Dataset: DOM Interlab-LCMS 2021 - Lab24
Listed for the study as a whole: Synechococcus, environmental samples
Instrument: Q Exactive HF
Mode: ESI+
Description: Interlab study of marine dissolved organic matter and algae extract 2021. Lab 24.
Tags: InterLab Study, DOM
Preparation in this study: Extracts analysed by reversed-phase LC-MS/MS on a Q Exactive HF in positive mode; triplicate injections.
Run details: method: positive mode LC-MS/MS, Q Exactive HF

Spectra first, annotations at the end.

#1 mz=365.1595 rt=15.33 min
[227.1069]=39 (C15H15O2+ (loss of C4H10O5))
[241.1224]=35 (C16H17O2+ (loss of C3H8O5))
[245.1175]=37 (C15H17O3+ (loss of C4H8O4))
[259.1334]=44 (C16H19O3+ (loss of C3H6O4))
[273.1486]=35 (C17H21O3+ (loss of C2H4O4))
[287.1279]=63 (C17H19O4+ (loss of C2H6O3))
[301.1438]=34 (C18H21O4+ (loss of CH2O2 + H2O))
[305.1380]=47 (C17H21O5+ (loss of C2H4O2))
[315.1222]=37 (C18H19O5+ (loss of CH6O2))
[319.1544]=48 (C18H23O5+ (loss of CH2O2))
[333.1325]=44
[347.1490]=65 (C19H23O6+ (loss of H2O))
[347.1851]=41
[365.1583]=100 (precursor)
#2 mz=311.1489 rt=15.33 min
[177.0912]=44 (C11H13O2+ (loss of C5H10O4))
[191.0705]=41 (C11H11O3+ (loss of C5H12O3))
[191.1068]=51 (C12H15O2+ (loss of C4H8O4))
[205.0862]=51 (C12H13O3+ (loss of C4H10O3))
[205.1225]=62 (C13H17O2+ (loss of C3H6O4))
[215.1067]=46 (C14H15O2+ (loss of C2H8O4))
[219.1018]=65 (C13H15O3+ (loss of C3H8O3))
[233.1174]=100 (C14H17O3+ (loss of C2H6O3))
[251.1280]=70 (C14H19O4+ (loss of C2H4O2))
[261.1125]=62 (C15H17O4+ (loss of CH6O2))
[265.1434]=45 (C15H21O4+ (loss of CH2O2))
[279.1225]=76 (C15H19O5+ (loss of CH4O))
[293.1382]=74 (C16H21O5+ (loss of H2O))
[311.1483]=97 (precursor)
#3 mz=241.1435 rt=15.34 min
[121.0649]=42 (C8H9O+ (loss of C5H12O3))
[121.1012]=36 (C9H13+ (loss of C4H8O4))
[139.1118]=32 (C9H15O+ (loss of C4H6O3))
[163.0754]=31 (C10H11O2+ (loss of C3H10O2))
[163.1119]=51 (C11H15O+ (loss of C2H6O3))
[167.1068]=33 (C10H15O2+ (loss of C3H6O2))
[181.0860]=100 (C10H13O3+ (loss of C3H8O))
[181.1223]=43 (C11H17O2+ (loss of C2H4O2))
[191.1068]=45 (C12H15O2+ (loss of CH6O2))
[205.1225]=31 (C13H17O2+ (loss of 2 H2O))
[209.0809]=46
[209.1174]=59 (C12H17O3+ (loss of CH4O))
[223.1330]=55 (C13H19O3+ (loss of H2O))
[227.1279]=44 (C12H19O4+ (loss of CH2))
#4 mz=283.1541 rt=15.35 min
[149.0963]=67 (C10H13O+ (loss of C5H10O4))
[163.0753]=61 (C10H11O2+ (loss of C5H12O3))
[177.0912]=86 (C11H13O2+ (loss of C4H10O3))
[191.0704]=71
[191.1068]=56 (C12H15O2+ (loss of C3H8O3))
[205.0863]=78 (C12H13O3+ (loss of C3H10O2))
[205.1225]=100 (C13H17O2+ (loss of C2H6O3))
[223.0966]=99 (C12H15O4+ (loss of C3H8O))
[223.1330]=76 (C13H19O3+ (loss of C2H4O2))
[233.1175]=59 (C14H17O3+ (loss of CH6O2))
[251.0922]=66
[251.1281]=86 (C14H19O4+ (loss of CH4O))
[265.1434]=77 (C15H21O4+ (loss of H2O))
[283.1537]=69 (precursor)
#5 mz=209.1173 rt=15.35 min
[107.0856]=22 (C8H11+ (loss of C4H6O3))
[109.1013]=14 (C8H13+ (loss of C4H4O3))
[121.1013]=26 (C9H13+ (loss of C3H4O3))
[131.0857]=14 (C10H11+ (loss of C2H6O3))
[135.0806]=44 (C9H11O+ (loss of C3H6O2))
[135.1169]=17 (C10H15+ (loss of C2H2O3))
[149.0599]=15 (C9H9O2+ (loss of C3H8O))
[149.0963]=58 (C10H13O+ (loss of C2H4O2))
[163.1120]=15 (C11H15O+ (loss of CH2O2))
[177.0549]=19
[177.0912]=39 (C11H13O2+ (loss of CH4O))
[191.1068]=16 (C12H15O2+ (loss of H2O))
[191.1432]=33
[209.1175]=100 (precursor)
#6 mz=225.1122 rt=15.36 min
[109.1013]=12 (C8H13+ (loss of C4H4O4))
[119.0857]=4
[123.0805]=3
[137.0963]=14 (C9H13O+ (loss of C3H4O3))
[147.0806]=4 (C10H11O+ (loss of C2H6O3))
[149.0963]=2
[165.0912]=100 (C10H13O2+ (loss of C2H4O2))
[179.1068]=4
[193.0861]=5 (C11H13O3+ (loss of CH4O))
[207.1382]=4
[225.1123]=6 (precursor)
#7 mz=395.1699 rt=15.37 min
[229.1226]=57 (C15H17O2+ (loss of C5H10O6))
[257.1173]=59 (C16H17O3+ (loss of C4H10O5))
[271.1334]=57 (C17H19O3+ (loss of C3H8O5))
[285.1124]=59 (C17H17O4+ (loss of C3H10O4))
[299.1282]=71 (C18H19O4+ (loss of C2H8O4))
[303.1233]=69 (C17H19O5+ (loss of C3H8O3))
[317.1385]=100 (C18H21O5+ (loss of C2H6O3))
[331.1542]=56 (C19H23O5+ (loss of CH2O2 + H2O))
[335.1483]=56
[345.1335]=74 (C19H21O6+ (loss of CH6O2))
[349.1641]=64 (C19H25O6+ (loss of CH2O2))
[363.1428]=66
[377.1591]=95 (C20H25O7+ (loss of H2O))
[395.1690]=77 (precursor)
#8 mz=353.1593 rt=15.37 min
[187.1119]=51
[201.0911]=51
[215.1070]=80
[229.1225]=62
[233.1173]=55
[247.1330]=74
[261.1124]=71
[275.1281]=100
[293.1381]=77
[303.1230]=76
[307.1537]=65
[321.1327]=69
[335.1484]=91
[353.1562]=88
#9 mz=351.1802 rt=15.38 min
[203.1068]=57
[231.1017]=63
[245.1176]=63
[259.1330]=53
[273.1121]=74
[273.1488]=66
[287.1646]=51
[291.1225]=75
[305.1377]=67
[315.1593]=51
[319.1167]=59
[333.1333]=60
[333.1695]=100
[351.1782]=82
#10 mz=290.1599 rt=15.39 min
[111.0441]=17 (C6H7O2+ (loss of C7H17NO4))
[111.0805]=14 (C7H11O+ (loss of C6H13NO5))
[115.0391]=14 (C5H7O3+ (loss of C8H17NO3))
[125.0962]=15 (C8H13O+ (loss of C5H11NO5))
[135.0805]=12 (C9H11O+ (loss of C4H13NO5))
[153.0911]=18 (C9H13O2+ (loss of C4H11NO4))
[163.0755]=12 (C10H11O2+ (loss of C3H13NO4))
[171.1017]=100 (C9H15O3+ (loss of C4H9NO3))
[195.1017]=19 (C11H15O3+ (loss of C2H9NO3))
[199.0966]=22 (C10H15O4+ (loss of C3H9NO2))
[223.0966]=15 (C12H15O4+ (loss of CH9NO2))
[241.1072]=82 (C12H17O5+ (loss of CH7NO))
[255.1228]=19 (C13H19O5+ (loss of H2O + NH3))
[273.1336]=19 (C13H21O6+ (loss of NH3))
#11 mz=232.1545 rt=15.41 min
[101.0235]=5 (C4H5O3+ (loss of C7H17NO))
[109.1013]=8 (C8H13+ (loss of C3H9NO4))
[119.0857]=29 (C9H11+ (loss of C2H11NO4))
[137.0963]=55 (C9H13O+ (loss of C2H9NO3))
[147.0806]=8 (C10H11O+ (loss of CH11NO3))
[155.1068]=17 (C9H15O2+ (loss of C2H7NO2))
[165.0912]=100 (C10H13O2+ (loss of CH9NO2))
[168.0738]=5
[169.1225]=6 (C10H17O2+ (loss of CH5NO2))
[172.9921]=20
[183.1017]=23 (C10H15O3+ (loss of CH7NO))
[197.1174]=39 (C11H17O3+ (loss of H2O + NH3))
[201.1123]=74 (C10H17O4+ (loss of CH5N))
[215.1280]=52 (C11H19O4+ (loss of NH3))
#12 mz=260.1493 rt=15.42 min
[87.0442]=3
[115.0391]=6 (C5H7O3+ (loss of C7H15NO2))
[129.0549]=3
[133.1013]=3
[137.0962]=4
[151.1119]=14 (C10H15O+ (loss of C2H7NO4))
[165.0912]=100 (C10H13O2+ (loss of C2H9NO3))
[193.0865]=6 (C11H13O3+ (loss of CH9NO2))
[193.1225]=11
[197.1176]=3
[211.0969]=5 (C11H15O4+ (loss of CH7NO))
[211.1331]=39
[225.1123]=51 (C12H17O4+ (loss of H2O + NH3))
[243.1593]=3

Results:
1 (365.1595): Ion C19H25O7+, likely [M+H]+ of C19H24O7; structure open. Estimated probability 0.88.
2 (311.1489): Ion C16H23O6+, likely [M+H]+ of C16H22O6; structure open. Estimated probability 0.97.
3 (241.1435): Composition C13H21O4+; not identified further. Estimated probability 0.99.
4 (283.1541): Composition C15H23O5+; not identified further. Estimated probability 1.00.
5 (209.1173): Composition C12H17O3+; not identified further. Estimated probability 1.00. Co-elutes with 3, which gives this ion as a fragment: possibly formed in the source.
6 (225.1122): Composition C12H17O4+; not identified further.
7 (395.1699): Ion C20H27O8+, likely [M+H]+ of C20H26O8; structure open. Estimated probability 0.96.
8 (353.1593): Unknown.
9 (351.1802): No annotation.
10 (290.1599): Composition C13H24NO6+; not identified further.
11 (232.1545): Composition C11H22NO4+; not identified further. Estimated probability 1.00.
12 (260.1493): Ion C12H22NO5+, likely [M+NH4]+ of C12H18O5; structure open. Estimated probability 0.99.
